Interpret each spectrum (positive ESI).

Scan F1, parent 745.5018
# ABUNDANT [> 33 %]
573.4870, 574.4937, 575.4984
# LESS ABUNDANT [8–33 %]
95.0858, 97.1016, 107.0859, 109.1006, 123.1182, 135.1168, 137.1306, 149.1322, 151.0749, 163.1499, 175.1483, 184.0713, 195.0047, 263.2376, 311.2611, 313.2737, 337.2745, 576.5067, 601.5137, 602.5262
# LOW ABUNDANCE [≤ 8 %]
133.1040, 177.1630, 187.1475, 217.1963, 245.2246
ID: C40H74O10P+; most likely C40H73O10P as [M+H]+. No structure assigned. Likely class: Glycerophospholipids. (p = 0.97). It comes off at 523 s.
Annotated peaks: 602.5262 C39H70O4+• | 574.4937 C37H66O4+• | 573.4870 C37H65O4+ | 337.2745 C21H37O3+ | 313.2737 C19H37O3+ | 263.2376 C18H31O+ | 195.0047 C5H8O6P+ | 187.1475 C14H19+ | 177.1630 C13H21+ | 175.1483 C13H19+ | 151.0749 C9H11O2+ | 149.1322 C11H17+ | 135.1168 C10H15+ | 109.1006 C8H13+ | 107.0859 C8H11+ | 97.1016 C7H13+ | 95.0858 C7H11+

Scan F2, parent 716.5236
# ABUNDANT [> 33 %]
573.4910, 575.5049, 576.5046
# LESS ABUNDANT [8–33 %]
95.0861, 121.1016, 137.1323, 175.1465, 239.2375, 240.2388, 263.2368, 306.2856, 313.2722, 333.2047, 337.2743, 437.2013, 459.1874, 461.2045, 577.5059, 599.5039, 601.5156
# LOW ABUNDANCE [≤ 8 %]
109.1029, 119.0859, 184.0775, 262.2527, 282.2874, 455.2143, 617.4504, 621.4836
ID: The ion is C39H75NO8P+. Likely class: Glycerophospholipids. (p = 0.99). It comes off at 524 s.
Annotated peaks: 621.4836 C34H70O7P+ (loss of C5H5NO) | 617.4504 C34H66O7P+ (loss of C5H9NO) | 575.5049 C37H67O4+ | 337.2743 C21H37O3+ | 333.2047 C20H29O4+ | 313.2722 C19H37O3+ | 263.2368 C18H31O+ | 262.2527 C18H32N+ | 239.2375 C16H31O+ | 137.1323 C10H17+ | 121.1016 C9H13+ | 119.0859 C9H11+ | 95.0861 C7H11+

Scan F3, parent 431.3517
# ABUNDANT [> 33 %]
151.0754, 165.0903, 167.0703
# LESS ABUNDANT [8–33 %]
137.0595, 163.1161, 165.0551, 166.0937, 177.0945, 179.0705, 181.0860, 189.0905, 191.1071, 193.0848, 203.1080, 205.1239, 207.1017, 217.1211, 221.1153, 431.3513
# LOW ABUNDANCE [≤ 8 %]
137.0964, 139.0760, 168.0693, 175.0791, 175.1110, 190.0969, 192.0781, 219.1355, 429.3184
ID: Best ion formula, uncertain: C28H47O3+. (p = 0.72). It comes off at 551 s.
Annotated peaks: 431.3513 precursor | 217.1211 C14H17O2+ | 207.1017 C12H15O3+ | 193.0848 C11H13O3+ | 191.1071 C12H15O2+ | 189.0905 C12H13O2+ | 181.0860 C10H13O3+ | 179.0705 C10H11O3+ | 175.1110 C12H15O+ | 167.0703 C9H11O3+ | 165.0903 C10H13O2+ | 165.0551 C9H9O3+ | 151.0754 C9H11O2+ | 139.0760 C8H11O2+ | 137.0964 C9H13O+ | 137.0595 C8H9O2+

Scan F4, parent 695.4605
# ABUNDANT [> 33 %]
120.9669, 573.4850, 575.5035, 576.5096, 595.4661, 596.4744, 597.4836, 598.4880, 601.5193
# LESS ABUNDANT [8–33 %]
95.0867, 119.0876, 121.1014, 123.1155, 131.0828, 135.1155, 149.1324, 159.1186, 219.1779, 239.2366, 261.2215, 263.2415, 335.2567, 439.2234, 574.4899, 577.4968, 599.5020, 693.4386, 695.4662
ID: C37H69NaO8P+; most likely C37H69O8P as [M+Na]+. No structure assigned. Likely class: Glycerophospholipids. (p = 0.94). It comes off at 564 s.
Annotated peaks: 695.4662 precursor | 599.5020 C37H68NaO4+ (loss of HO4P) | 597.4836 C37H66NaO4+ (loss of H3PO4) | 573.4850 C35H66NaO4+ | 439.2234 C21H37NaO6P+ | 261.2215 C18H29O+ | 239.2366 C16H31O+ | 149.1324 C11H17+ | 121.1014 C9H13+

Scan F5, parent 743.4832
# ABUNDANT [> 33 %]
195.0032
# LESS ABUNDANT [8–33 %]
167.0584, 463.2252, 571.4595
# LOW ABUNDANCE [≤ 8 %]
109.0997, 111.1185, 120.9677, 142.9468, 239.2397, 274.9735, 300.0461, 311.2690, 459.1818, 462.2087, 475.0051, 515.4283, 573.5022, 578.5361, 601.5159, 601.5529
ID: Best ion formula, uncertain: C38H73NaO10P+. It comes off at 684 s.
Annotated peaks: 515.4283 C30H59O6+ | 195.0032 C3H9NaO6P+ | 120.9677 C2H2O4P+

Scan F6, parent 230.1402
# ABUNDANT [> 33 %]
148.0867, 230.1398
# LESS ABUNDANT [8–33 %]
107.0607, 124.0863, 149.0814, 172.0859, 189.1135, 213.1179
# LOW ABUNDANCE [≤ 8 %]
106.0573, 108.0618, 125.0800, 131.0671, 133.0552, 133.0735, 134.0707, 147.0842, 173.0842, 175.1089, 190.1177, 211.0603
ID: The ion is C12H16N5+. Likely class: Diazines. (p = 1.00). It comes off at 737 s.
Annotated peaks: 230.1398 precursor | 189.1135 C10H13N4+ (loss of C2H3N) | 172.0859 C10H10N3+ (loss of C2H6N2) | 149.0814 C7H9N4+ (loss of C5H7N) | 148.0867 C8H10N3+ (loss of C4H6N2) | 134.0707 C7H8N3+ (loss of C5H8N2) | 124.0863 C6H10N3+ | 107.0607 C6H7N2+

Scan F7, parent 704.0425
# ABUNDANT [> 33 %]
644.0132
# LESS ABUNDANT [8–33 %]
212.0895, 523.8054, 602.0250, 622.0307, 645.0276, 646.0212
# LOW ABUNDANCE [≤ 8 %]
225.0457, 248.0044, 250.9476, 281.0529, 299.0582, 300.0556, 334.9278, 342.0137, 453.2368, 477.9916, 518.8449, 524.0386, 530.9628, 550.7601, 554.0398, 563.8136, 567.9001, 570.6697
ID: Formula C19H21ClF3N3O20 ([M+H]+), rings plus double bonds: 9. No structure assigned. It comes off at 774 s.
Annotated peaks: 646.0212 C16H19ClF2N3O20+ (loss of C3H3F) | 644.0132 C18H18ClF3NO19+ (loss of CH4N2O) | 602.0250 C19H15F3NO18+ | 212.0895 C8H13F3NO2+

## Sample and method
MS platform: maXis
Method: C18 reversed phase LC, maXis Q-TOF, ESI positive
Run type: blank
Project: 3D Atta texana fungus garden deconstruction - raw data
